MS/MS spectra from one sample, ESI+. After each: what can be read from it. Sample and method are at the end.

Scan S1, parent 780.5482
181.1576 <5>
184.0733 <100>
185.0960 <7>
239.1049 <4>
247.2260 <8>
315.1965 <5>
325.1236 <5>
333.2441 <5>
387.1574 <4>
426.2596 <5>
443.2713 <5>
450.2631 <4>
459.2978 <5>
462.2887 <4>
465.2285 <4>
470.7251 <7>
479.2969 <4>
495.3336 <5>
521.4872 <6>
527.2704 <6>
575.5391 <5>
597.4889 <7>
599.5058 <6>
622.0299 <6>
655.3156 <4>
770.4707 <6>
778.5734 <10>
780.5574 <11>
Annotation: Level 3: PC 36:5 | C44H78NO8P | [M+H]+. RT 420 s.
Assigned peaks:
181.1576 = C12H21O+
184.0733 = C5H15NO4P+
185.0960 = C13H13O+
247.2260 = C14H31O3+
315.1965 = C20H27O3+
325.1236 = C23H17O2+
333.2441 = C21H33O3+
426.2596 = C19H41NO7P+
450.2631 = C21H41NO7P+
575.5391 = C38H71O3+
780.5574 = precursor

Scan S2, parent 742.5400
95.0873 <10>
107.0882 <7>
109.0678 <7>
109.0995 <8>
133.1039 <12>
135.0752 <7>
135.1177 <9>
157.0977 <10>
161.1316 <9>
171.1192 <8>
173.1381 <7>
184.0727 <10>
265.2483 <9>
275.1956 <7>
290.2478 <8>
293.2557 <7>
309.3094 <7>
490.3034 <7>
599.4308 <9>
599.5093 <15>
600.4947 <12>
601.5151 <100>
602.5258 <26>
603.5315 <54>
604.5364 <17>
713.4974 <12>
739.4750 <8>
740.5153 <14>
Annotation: Ion formula C41H77NO8P+; adduct and structure open. Class: Glycerophospholipids. Estimated probability 0.97. RT 495 s.
Assigned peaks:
135.1177 = C10H15+
161.1316 = C12H17+
184.0727 = C5H15NO4P+
290.2478 = C19H32NO+
601.5151 = C39H69O4+
602.5258 = C35H73NO4P+
603.5315 = C39H71O4+

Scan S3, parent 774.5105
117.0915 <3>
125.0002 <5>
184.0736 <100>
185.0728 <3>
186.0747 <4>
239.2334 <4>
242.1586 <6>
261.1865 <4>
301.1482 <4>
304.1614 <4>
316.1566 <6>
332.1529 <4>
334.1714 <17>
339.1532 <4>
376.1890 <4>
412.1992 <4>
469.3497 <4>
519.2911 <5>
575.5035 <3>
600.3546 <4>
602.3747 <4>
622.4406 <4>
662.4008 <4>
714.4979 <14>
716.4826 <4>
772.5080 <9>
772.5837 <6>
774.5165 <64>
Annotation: phosphatidylcholine; PC 36:8; C44H72NO8P; [M+H]+. RT 525 s.
Assigned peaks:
125.0002 = C2H6O4P+
184.0736 = C5H15NO4P+
261.1865 = C17H25O2+
316.1566 = C18H22NO4+

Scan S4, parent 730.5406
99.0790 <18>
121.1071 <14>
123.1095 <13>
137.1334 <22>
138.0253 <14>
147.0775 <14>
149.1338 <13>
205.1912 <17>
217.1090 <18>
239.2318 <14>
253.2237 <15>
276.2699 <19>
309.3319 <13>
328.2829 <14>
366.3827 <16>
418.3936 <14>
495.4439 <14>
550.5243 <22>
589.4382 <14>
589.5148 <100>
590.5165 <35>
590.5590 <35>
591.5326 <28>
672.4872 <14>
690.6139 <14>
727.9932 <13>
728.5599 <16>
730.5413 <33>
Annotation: PE 35:2, C40H76NO8P, [M+H]+; phosphatidylethanolamine by its class-specific fragments. RT 537 s.
Assigned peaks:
99.0790 = C6H11O+
137.1334 = C10H17+
276.2699 = C19H34N+
328.2829 = C19H38NO3+
495.4439 = C31H59O4+
589.5148 = C38H69O4+
591.5326 = C38H71O4+
730.5413 = precursor

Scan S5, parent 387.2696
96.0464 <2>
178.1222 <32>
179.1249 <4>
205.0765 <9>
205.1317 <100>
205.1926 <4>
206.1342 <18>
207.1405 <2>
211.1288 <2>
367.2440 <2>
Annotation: Ion formula C20H36N4NaO2+; adduct and structure open. Estimated probability 0.98. RT 212 s.
Assigned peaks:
178.1222 = C11H16NO+

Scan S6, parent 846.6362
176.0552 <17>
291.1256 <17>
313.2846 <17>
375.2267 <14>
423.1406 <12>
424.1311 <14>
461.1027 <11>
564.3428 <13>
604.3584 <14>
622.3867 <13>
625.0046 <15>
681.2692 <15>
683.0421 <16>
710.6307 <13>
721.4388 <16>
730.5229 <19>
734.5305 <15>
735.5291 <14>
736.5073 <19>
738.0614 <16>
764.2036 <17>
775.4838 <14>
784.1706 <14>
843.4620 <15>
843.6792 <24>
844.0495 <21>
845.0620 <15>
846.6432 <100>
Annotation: Not annotated. RT 680 s.

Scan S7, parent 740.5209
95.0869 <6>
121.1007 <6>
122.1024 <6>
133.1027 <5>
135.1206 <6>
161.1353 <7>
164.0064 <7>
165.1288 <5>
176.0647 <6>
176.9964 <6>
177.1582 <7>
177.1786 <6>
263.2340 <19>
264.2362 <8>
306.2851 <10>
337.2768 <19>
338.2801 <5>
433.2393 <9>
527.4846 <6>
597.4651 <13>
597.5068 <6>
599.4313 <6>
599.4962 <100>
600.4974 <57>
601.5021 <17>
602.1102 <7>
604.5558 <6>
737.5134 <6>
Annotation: Level 3: PE 36:4 | C41H74NO8P | [M+H]+. Only the total of carbons and double bonds is known. RT 731 s.
Assigned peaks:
121.1007 = C9H13+
527.4846 = C36H63O2+
597.4651 = C35H66O5P+
600.4974 = C38H66NO4+

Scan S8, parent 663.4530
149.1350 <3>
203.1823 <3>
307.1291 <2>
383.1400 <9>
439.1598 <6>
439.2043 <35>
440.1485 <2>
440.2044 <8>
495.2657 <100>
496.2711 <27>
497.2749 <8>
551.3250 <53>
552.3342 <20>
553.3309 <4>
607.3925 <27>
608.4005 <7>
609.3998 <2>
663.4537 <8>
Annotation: C42H63O4P, seen as [M+H]+. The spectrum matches Tris(2,4-di-tert-butylphenyl)phosphate, CC(C)(C)c1ccc(OP(=O)(Oc2ccc(C(C)(C)C)cc2C(C)(C)C)Oc2ccc(C(C)(C)C)cc2C(C)(C)C)c(C(C)(C)C)c1 (MSI level 2). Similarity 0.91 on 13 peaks. RT 621 s.
Assigned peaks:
383.1400 = C22H24O4P+
439.2043 = C26H32O4P+
495.2657 = C30H40O4P+
551.3250 = C34H48O4P+
607.3925 = C38H56O4P+ (C4H8 lost)
663.4537 = precursor

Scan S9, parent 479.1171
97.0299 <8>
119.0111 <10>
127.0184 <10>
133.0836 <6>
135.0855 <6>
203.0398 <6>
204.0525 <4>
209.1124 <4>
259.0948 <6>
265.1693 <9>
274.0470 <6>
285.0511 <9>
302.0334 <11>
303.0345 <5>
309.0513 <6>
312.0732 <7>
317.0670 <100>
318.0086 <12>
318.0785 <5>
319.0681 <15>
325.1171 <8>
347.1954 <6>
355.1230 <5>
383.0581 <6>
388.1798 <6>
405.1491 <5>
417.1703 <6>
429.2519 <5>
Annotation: Ion formula C22H23O12+; adduct and structure open. Class: Flavonoids. Estimated probability 0.98. RT 204 s.
Assigned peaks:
203.0398 = C4H11O9+
259.0948 = C15H15O4+
317.0670 = C16H13O7+
319.0681 = C12H15O10+
383.0581 = C16H15O11+ (C6H8O lost)

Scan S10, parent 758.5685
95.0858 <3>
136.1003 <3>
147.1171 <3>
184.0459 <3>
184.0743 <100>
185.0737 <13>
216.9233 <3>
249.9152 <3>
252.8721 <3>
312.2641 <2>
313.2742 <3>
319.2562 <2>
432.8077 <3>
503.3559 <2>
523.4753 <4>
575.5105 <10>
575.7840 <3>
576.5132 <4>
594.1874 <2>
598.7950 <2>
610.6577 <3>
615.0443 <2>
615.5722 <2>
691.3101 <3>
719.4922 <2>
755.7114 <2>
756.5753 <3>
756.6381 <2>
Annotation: phosphatidylcholine; PC 34:2; C42H80NO8P; [M+H]+. Only the total of carbons and double bonds is known. RT 740 s.

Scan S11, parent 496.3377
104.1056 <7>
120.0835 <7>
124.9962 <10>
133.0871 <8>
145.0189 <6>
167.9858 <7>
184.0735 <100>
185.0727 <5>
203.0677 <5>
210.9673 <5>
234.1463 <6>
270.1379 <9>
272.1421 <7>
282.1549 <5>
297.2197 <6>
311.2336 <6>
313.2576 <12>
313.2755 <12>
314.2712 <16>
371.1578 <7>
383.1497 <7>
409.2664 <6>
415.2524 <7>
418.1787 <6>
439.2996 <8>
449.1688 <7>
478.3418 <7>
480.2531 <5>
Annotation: LPC 16:0, C24H50NO7P, [M+H]+; lysophosphatidylcholine by its class-specific fragments. The spectrum gives chain length, not branching or attachment site. RT 356 s.
Assigned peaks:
104.1056 = C5H14NO+
184.0735 = C5H15NO4P+
203.0677 = C5H16O6P+
297.2197 = C14H34O4P+
311.2336 = C15H36O4P+
314.2712 = C18H36NO3+

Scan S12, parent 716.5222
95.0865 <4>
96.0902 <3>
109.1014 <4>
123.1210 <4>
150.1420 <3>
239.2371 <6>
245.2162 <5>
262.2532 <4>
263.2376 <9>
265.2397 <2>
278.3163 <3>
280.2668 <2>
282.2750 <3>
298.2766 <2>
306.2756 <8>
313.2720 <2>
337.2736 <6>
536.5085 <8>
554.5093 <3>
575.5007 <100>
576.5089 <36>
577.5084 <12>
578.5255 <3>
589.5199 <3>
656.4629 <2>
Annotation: Level 3: PE 34:2 | C39H74NO8P | [M+H]+. Sum composition; the individual chains are not resolved. RT 514 s.
Assigned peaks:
95.0865 = C7H11+
239.2371 = C16H31O+
262.2532 = C18H32N+
263.2376 = C18H31O+
337.2736 = C21H37O3+
575.5007 = C37H67O4+
576.5089 = C33H71NO4P+

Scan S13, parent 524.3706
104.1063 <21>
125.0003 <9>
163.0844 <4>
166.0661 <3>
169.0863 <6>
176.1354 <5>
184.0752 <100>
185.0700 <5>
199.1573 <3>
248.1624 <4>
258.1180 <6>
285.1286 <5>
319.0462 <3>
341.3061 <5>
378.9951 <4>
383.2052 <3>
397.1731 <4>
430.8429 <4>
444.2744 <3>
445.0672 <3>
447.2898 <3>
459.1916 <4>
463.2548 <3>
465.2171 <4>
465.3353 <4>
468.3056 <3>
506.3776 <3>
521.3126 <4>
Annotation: lysophosphatidylcholine; LPC 18:0; C26H54NO7P; [M+H]+. RT 395 s.
Assigned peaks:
104.1063 = C5H14NO+
125.0003 = C2H6O4P+
169.0863 = C9H13O3+
184.0752 = C12H10NO+
248.1624 = C15H22NO2+
341.3061 = C21H41O3+

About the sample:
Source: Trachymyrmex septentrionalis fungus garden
MS platform: maXis
Method: reverse phase C18, ESI positive, maXis Q-TOF
Extract: dichloromethane-methanol 2:1
Latitude and longitude as deposited: 34.68 N, 78.60 W
Material: fungus garden
Dataset: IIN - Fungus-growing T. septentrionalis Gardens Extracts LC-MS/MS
